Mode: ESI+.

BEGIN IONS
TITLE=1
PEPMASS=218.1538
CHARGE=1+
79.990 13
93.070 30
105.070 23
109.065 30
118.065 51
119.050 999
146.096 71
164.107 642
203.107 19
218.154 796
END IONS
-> Likely formula C14H19NO ([M+H]+, ion C14H20NO+). Likely class: Benzene and substituted derivatives. Confidence 0.98. Retention time: 5.2 min.

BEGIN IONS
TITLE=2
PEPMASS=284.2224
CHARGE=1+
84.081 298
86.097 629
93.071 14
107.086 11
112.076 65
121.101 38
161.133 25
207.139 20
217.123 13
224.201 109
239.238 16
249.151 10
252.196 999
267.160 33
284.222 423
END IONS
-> Likely formula C16H29NO3 ([M+H]+, ion C16H30NO3+). Confidence 0.94. Retention time: 5.3 min.
Structure candidates for C16H29NO3 [M+H]+, most likely first: 16% O=C(O)CCCCCCCCCC(=O)N1CCCCC1 (in silico); 84% something else

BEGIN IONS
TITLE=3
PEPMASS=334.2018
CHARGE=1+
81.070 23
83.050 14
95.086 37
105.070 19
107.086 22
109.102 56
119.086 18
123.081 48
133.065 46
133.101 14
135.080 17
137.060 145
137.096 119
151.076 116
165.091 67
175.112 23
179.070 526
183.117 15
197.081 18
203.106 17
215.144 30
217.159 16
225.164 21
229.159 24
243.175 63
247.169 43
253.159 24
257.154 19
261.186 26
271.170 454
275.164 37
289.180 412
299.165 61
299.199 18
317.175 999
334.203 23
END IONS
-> Peaks explained: 317.175 C19H25O4+, 289.180 C18H25O3+, 271.170 C18H23O2+, 179.070 C10H11O3+, 137.096 C9H13O+, 137.060 C8H9O2+. Likely formula C19H24O4 ([M+NH4]+, ion C19H28NO4+). Confidence 0.95. Retention time: 5.4 min.

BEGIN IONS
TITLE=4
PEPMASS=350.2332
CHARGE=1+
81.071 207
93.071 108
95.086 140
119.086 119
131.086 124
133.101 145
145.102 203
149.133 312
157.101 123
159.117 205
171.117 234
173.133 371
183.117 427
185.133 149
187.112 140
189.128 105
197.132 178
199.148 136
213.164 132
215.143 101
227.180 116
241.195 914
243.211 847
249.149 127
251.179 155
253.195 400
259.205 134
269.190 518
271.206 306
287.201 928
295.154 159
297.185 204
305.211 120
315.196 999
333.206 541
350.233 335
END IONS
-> Likely formula C20H28O4 ([M+NH4]+, ion C20H32NO4+). Confidence 1.00. Retention time: 5.5 min.

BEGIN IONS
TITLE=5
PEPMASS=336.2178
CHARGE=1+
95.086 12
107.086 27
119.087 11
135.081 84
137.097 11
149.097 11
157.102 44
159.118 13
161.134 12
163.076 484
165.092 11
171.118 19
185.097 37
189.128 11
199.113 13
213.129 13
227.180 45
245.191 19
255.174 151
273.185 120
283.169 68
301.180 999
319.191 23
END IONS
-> Fragments: 301.180 C19H25O3+, 255.174 C18H23O+, 163.076 C10H11O2+. Likely formula C19H26O4 ([M+NH4]+, ion C19H30NO4+). Confidence 0.99. Retention time: 5.5 min.
Structure candidates for C19H26O4 [M+NH4]+, most likely first: 14% CC1CCC2C(C)CC3C4C(C)(C)OC(=O)C4(C)C(=O)C23C1=O; 86% something else

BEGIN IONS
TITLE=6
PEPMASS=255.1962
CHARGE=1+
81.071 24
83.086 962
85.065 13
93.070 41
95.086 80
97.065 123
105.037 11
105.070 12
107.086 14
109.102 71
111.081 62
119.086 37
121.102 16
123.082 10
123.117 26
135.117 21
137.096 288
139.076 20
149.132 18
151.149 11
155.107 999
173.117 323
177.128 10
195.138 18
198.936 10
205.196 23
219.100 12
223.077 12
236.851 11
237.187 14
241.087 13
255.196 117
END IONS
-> Composition C15H27O3+; not identified further. Confidence 1.00. Retention time: 5.5 min.

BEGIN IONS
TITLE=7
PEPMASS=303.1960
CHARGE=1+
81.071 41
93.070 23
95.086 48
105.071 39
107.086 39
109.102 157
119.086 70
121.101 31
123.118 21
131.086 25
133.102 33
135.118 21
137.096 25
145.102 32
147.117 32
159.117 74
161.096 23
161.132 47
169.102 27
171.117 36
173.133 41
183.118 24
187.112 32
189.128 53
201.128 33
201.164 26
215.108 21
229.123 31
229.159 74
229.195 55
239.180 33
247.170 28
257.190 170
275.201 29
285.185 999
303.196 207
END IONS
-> Assigned ions: 285.185 C19H25O2+, 257.190 C18H25O+, 109.102 C8H13+. Composition C19H27O3+; not identified further. Confidence 1.00. Retention time: 5.7 min.
Structure candidates for C19H26O3 [M+H]+, most likely first: 7% caribenol A, CC1=CC2CC(C)C3CCC(C)C4=C3C(O)(OC4=O)C2(C)C1; 7% C=CC1(C)CCC2(C=O)C3=CC(=O)OC3C(C)(C)CCC2C1; 86% something else

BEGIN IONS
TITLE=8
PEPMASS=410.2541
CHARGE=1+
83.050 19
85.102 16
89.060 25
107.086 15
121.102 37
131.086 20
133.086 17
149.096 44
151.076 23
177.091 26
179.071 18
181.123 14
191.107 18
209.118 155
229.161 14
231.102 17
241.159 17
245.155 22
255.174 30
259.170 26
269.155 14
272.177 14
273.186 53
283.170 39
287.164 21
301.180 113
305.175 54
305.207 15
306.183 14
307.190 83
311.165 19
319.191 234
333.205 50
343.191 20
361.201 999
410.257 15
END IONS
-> Composition C22H36NO6+; not identified further. Confidence 0.91. Retention time: 6.6 min.
Structure candidates for C22H32O6 [M+NH4]+, most likely first: 14% COC(=O)C=C1CCC2C(C(=O)CC3C2(C)CCC(O)C3(C)C(=O)OC)C1C; 9% COC(=O)C=C1CCC2C(C(=O)C(O)C3C(C)(C(=O)OC)CCCC23C)C1C; 4% COC(=O)CC(C)C(=O)CC1C(C)=CC(=O)C2C(C)(C(=O)OC)CCCC12C; 73% something else

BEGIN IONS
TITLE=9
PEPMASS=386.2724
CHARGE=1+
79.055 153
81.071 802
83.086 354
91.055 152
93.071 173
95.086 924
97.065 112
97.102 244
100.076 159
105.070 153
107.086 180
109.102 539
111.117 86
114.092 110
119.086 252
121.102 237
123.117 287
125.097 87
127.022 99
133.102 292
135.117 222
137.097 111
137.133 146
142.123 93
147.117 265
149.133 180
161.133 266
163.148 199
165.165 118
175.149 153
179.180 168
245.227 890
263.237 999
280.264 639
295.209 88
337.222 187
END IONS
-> Ion C21H40NO3S+; neutral C21H39NO3S, RDBE 3; structure open. Retention time: 7.2 min.

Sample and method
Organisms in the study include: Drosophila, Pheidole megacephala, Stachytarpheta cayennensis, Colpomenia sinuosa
Instrument: Q Exactive
Material: seawater dissolved organic matter
Latitude and longitude as deposited: 21.59 N, 157.95 W
Method: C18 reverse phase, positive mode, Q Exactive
Extract: methanol (100%)
Dataset: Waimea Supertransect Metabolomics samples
